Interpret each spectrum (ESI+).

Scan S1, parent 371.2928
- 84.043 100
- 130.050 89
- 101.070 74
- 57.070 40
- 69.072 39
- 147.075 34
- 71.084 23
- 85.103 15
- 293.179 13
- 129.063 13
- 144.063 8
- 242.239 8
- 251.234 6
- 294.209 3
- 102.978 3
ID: Ion formula C20H39N2O4+; adduct and structure open. (p = 0.97). RT 1592 s.
Fragment ions: 251.234: C17H31O+; 147.075: C5H11N2O3+; 130.050: C5H8NO3+; 101.070: C4H9N2O+; 84.043: C4H6NO+; 71.084: C5H11+; 57.070: C4H9+

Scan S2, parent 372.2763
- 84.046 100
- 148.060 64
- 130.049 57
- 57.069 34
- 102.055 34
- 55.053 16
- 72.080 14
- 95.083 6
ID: C20H38NO5+; most likely C20H37NO5 as [M+H]+. No structure assigned. (p = 0.96). RT 1609 s.
Ranked candidates for C20H37NO5 [M+H]+: 2-(pentadecanoylamino)pentanedioic acid, CCCCCCCCCCCCCCC(=O)NC(CCC(=O)O)C(=O)O (in silico) (10%); something else (90%)
Fragment ions: 148.060: C5H10NO4+; 130.049: C5H8NO3+; 102.055: C4H8NO2+; 84.046: C4H6NO+; 72.080: C4H10N+; 57.069: C4H9+; 55.053: C4H7+

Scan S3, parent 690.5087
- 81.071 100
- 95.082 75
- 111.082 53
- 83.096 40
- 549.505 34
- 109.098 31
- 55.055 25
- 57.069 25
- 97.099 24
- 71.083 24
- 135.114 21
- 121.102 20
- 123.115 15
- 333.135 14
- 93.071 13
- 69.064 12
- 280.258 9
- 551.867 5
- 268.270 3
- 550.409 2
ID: C37H73NO8P+; most likely C37H69O8P as [M+NH4]+. No structure assigned. (p = 1.00). RT 1627 s.
Fragment ions: 549.505: C32H70O4P+; 123.115: C9H15+; 121.102: C9H13+; 111.082: C7H11O+; 93.071: C7H9+; 81.071: C6H9+; 71.083: C5H11+; 57.069: C4H9+; 55.055: C4H7+

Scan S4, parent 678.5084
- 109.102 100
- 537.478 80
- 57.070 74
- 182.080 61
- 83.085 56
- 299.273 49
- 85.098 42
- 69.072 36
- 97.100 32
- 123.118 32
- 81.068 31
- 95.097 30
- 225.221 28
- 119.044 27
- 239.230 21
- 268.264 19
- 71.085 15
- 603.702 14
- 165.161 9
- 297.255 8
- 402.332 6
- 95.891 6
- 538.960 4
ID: Lipid: PE 31:0 (C36H72NO8P, [M+H]+). RT 1619 s.
Fragment ions: 299.273: C22H35+; 297.255: C22H33+; 268.264: C17H34NO+; 225.221: C15H29O+; 182.080: C9H12NO3+; 123.118: C9H15+; 109.102: C8H13+; 97.100: C7H13+; 83.085: C6H11+; 81.068: C6H9+; 71.085: C5H11+; 57.070: C4H9+

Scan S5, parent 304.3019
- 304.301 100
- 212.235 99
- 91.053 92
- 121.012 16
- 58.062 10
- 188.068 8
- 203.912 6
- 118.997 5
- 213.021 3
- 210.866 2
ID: Benzododecinium, CCCCCCCCCCCC[N+](C)(C)Cc1ccccc1 or a close isomer (C21H38N, [M]+). Likely class: Benzene and substituted derivatives. (p = 0.93). RT 1627 s.
Ranked candidates for C21H38N [M]+: Benzododecinium, CCCCCCCCCCCC[N+](C)(C)Cc1ccccc1 (93%); something else (7%)
Fragment ions: 304.301: C21H38N+ (precursor); 212.235: C14H30N+ (C7H8 lost); 91.053: C7H7+

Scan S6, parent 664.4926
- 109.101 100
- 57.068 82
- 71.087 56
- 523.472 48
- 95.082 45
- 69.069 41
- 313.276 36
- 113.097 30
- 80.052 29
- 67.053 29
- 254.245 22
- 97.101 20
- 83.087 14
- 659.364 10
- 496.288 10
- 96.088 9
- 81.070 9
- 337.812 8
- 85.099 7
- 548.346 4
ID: Fragments are those of a phosphatidylethanolamine. Mass fits PE 30:0, C35H70NO8P, as [M+H]+. Only the total of carbons and double bonds is known. RT 1606 s.
Fragment ions: 523.472: C33H63O4+; 254.245: C16H32NO+; 113.097: C7H13O+; 109.101: C8H13+; 97.101: C7H13+; 85.099: C6H13+; 83.087: C6H11+; 81.070: C6H9+; 71.087: C5H11+; 69.069: C5H9+; 67.053: C5H7+; 57.068: C4H9+

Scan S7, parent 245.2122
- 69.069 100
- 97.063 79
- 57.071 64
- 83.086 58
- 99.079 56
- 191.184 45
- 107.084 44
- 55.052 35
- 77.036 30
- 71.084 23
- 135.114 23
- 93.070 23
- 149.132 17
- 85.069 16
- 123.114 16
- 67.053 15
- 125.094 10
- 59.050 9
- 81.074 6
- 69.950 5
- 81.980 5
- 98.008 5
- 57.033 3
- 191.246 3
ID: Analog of 10-Hydroxydecanoic acid (O=C(O)CCCCCCCCCO); mass difference +56.0626, +C4H8. Ion C14H29O3+, neutral C14H28O3. The scaffold is a hypothesis. RT 1598 s.
Fragment ions: 149.132: C11H17+ (C3H12O3 lost); 107.084: C8H11+; 99.079: C6H11O+; 97.063: C6H9O+; 93.070: C7H9+; 83.086: C6H11+; 69.069: C5H9+; 67.053: C5H7+; 59.050: C3H7O+; 57.071: C4H9+; 57.033: C3H5O+; 55.052: C4H7+

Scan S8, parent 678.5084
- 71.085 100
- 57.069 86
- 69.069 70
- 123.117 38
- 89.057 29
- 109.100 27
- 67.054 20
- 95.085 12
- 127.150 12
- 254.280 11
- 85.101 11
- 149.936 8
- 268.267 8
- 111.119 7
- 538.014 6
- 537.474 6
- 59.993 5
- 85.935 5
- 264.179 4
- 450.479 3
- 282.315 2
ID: Ion formula C36H73NO8P+; adduct and structure open. Likely class: Glycerophospholipids. (p = 0.98). RT 1631 s.
Fragment ions: 127.150: C9H19+; 123.117: C9H15+; 109.100: C8H13+; 95.085: C7H11+; 85.101: C6H13+; 71.085: C5H11+; 69.069: C5H9+; 67.054: C5H7+; 57.069: C4H9+

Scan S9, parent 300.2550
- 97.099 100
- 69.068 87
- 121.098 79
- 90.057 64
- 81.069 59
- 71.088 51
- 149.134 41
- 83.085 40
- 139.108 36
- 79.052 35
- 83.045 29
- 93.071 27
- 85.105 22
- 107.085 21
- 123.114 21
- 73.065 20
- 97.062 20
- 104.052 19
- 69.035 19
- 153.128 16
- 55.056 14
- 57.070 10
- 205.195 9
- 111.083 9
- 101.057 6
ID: Ion formula C17H34NO3+; adduct and structure open. (p = 0.97). RT 1633 s.
Fragment ions: 205.195: C15H25+ (C2H9NO3 lost); 153.128: C10H17O+; 149.134: C11H17+; 107.085: C8H11+; 97.099: C7H13+; 93.071: C7H9+; 83.085: C6H11+; 81.069: C6H9+; 73.065: C4H9O+; 69.068: C5H9+; 69.035: C4H5O+; 57.070: C4H9+; 55.056: C4H7+

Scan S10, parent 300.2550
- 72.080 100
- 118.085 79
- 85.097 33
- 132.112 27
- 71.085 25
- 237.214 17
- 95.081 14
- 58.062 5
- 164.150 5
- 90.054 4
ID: C17H34NO3+; most likely C17H33NO3 as [M+H]+. No structure assigned. (p = 0.94). RT 1611 s.
Ranked candidates for C17H33NO3 [M+H]+: 2-(dodecanoylamino)pentanoic acid, CCCCCCCCCCCC(=O)NC(CCC)C(=O)O (23%); Val-C12:0, CCCCCCCCCCCC(=O)NC(C(=O)O)C(C)C (13%); something else (64%)
Fragment ions: 118.085: C5H12NO2+; 90.054: C3H8NO2+; 72.080: C4H10N+; 71.085: C5H11+

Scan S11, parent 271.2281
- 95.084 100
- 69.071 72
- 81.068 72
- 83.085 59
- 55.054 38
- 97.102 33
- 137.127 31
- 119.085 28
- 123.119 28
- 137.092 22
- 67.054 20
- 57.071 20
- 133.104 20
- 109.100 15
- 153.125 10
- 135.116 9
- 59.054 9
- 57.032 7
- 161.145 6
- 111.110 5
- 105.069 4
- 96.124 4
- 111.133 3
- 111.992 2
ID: Ion formula C16H31O3+; adduct and structure open. (p = 0.99). RT 1617 s.
Ranked candidates for C16H30O3 [M+H]+: 9-Oxohexadecanoic acid, CCCCCCCC(=O)CCCCCCCC(=O)O (23%); 10-keto palmitic acid, CCCCCCC(=O)CCCCCCCCC(=O)O (5%); something else (72%)
Fragment ions: 153.125: C10H17O+; 135.116: C10H15+; 119.085: C9H11+; 109.100: C8H13+; 105.069: C8H9+; 97.102: C7H13+; 95.084: C7H11+; 83.085: C6H11+; 81.068: C6H9+; 69.071: C5H9+; 67.054: C5H7+; 57.071: C4H9+; 57.032: C3H5O+; 55.054: C4H7+

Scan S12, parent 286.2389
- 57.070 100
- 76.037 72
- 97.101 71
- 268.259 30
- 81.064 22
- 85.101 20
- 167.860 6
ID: Ion formula C16H32NO3+; adduct and structure open. (p = 1.00). RT 1624 s.
Fragment ions: 97.101: C7H13+; 85.101: C6H13+; 57.070: C4H9+

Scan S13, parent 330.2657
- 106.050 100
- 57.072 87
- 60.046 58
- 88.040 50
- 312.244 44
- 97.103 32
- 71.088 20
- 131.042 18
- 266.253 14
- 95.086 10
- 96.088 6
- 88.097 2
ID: C18H36NO4+; most likely C18H35NO4 as [M+H]+. No structure assigned. (p = 0.94). RT 1612 s.
Fragment ions: 106.050: C3H8NO3+; 97.103: C7H13+; 95.086: C7H11+; 88.040: C3H6NO2+; 60.046: C2H6NO+

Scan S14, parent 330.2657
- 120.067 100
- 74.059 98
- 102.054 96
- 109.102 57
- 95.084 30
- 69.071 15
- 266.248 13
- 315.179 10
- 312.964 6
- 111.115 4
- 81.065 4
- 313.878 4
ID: C18H36NO4+; most likely C18H35NO4 as [M+H]+. No structure assigned. (p = 0.96). RT 1599 s.
Ranked candidates for C18H35NO4 [M+H]+: 2-[2-hydroxyethyl(tetradecanoyl)amino]acetic acid, CCCCCCCCCCCCCC(=O)N(CCO)CC(=O)O (43%); Thr-C14:0, CCCCCCCCCCCCCC(=O)NC(C(=O)O)C(C)O (5%); something else (52%)
Fragment ions: 266.248: C17H32NO+ (CH2O2 + H2O lost); 120.067: C4H10NO3+; 111.115: C8H15+; 109.102: C8H13+; 102.054: C4H8NO2+; 95.084: C7H11+; 74.059: C3H8NO+; 69.071: C5H9+

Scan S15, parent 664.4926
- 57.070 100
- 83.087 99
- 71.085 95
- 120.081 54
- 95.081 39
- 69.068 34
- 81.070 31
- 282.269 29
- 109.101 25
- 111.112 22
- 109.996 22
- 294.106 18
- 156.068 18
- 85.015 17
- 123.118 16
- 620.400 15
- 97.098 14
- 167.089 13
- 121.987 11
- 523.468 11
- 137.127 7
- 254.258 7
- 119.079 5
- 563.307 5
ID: Lipid PE 30:0 (C35H70NO8P, [M+H]+); chains and positions are not fixed. (p = 0.90). RT 1604 s.
Fragment ions: 523.468: C33H63O4+; 123.118: C9H15+; 120.081: C8H10N+; 109.101: C8H13+; 83.087: C6H11+; 81.070: C6H9+; 71.085: C5H11+; 69.068: C5H9+; 57.070: C4H9+

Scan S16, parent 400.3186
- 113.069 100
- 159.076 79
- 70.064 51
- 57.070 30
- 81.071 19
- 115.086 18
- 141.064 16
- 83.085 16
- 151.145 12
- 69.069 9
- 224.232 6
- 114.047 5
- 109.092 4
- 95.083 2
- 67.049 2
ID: C21H42N3O4+; most likely C21H41N3O4 as [M+H]+. No structure assigned. (p = 0.94). RT 1579 s.
Fragment ions: 159.076: C6H11N2O3+; 115.086: C5H11N2O+; 113.069: C5H9N2O+; 83.085: C6H11+; 81.071: C6H9+; 70.064: C4H8N+; 69.069: C5H9+; 57.070: C4H9+

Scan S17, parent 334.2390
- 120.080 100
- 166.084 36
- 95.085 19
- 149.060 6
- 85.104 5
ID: C20H32NO3+; most likely C20H31NO3 as [M+H]+. No structure assigned. (p = 0.98). RT 1604 s.
Fragment ions: 166.084: C9H12NO2+; 149.060: C9H9O2+; 120.080: C8H10N+; 95.085: C7H11+

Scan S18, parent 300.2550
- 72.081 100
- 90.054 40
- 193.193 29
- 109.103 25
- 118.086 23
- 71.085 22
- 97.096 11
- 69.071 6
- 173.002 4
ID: C17H34NO3+; most likely C17H33NO3 as [M+H]+. No structure assigned. (p = 0.99). RT 1613 s.
Ranked candidates for C17H33NO3 [M+H]+: 2-(dodecanoylamino)pentanoic acid, CCCCCCCCCCCC(=O)NC(CCC)C(=O)O (30%); Val-C12:0, CCCCCCCCCCCC(=O)NC(C(=O)O)C(C)C (4%); Ala-C14:0, CCCCCCCCCCCCCC(=O)NC(C)C(=O)O (3%); something else (63%)
Fragment ions: 193.193: C14H25+; 118.086: C5H12NO2+; 109.103: C8H13+; 90.054: C3H8NO2+; 72.081: C4H10N+; 71.085: C5H11+; 69.071: C5H9+

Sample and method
Organism or sample type: Streptomyces sp.
MS platform: 6530A Q-TOF LC/MS
Preparation in this study: Bacterial extracts at 300 ng/uL, 2 uL injection, reverse phase C18 LC, positive electrospray ionization on an Agilent 6530A Q-TOF.
Latitude and longitude as deposited: 18.06 N, 89.48 W
Strain: KL111A
Title: Mexican Actinobacterial Isolates
